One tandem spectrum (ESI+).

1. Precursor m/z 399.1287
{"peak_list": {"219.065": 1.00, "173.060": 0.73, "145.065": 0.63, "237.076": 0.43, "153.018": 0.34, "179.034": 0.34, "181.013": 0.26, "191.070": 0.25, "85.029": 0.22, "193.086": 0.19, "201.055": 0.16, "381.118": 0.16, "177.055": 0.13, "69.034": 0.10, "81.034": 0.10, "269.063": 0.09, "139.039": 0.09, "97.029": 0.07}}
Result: Ion formula C18H23O10+; adduct and structure open. Estimated probability 0.97. Collision energy 27.5.
Assigned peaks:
- 69.034 = C4H5O+
- 81.034 = C5H5O+
- 85.029 = C4H5O2+
- 97.029 = C5H5O2+
- 139.039 = C7H7O3+
- 145.065 = C10H9O+
- 153.018 = C7H5O4+
- 173.060 = C11H9O2+
- 177.055 = C10H9O3+
- 179.034 = C9H7O4+
- 181.013 = C8H5O5+
- 191.070 = C11H11O3+
- 193.086 = C11H13O3+
- 201.055 = C12H9O3+ loss of C6H14O7
- 219.065 = C12H11O4+ loss of C6H12O6
- 237.076 = C12H13O5+ loss of C6H10O5
- 381.118 = C18H21O9+ loss of H2O

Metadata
Species named by the depositors: Syzygium hancei
Instrument: Q Exactive
Title: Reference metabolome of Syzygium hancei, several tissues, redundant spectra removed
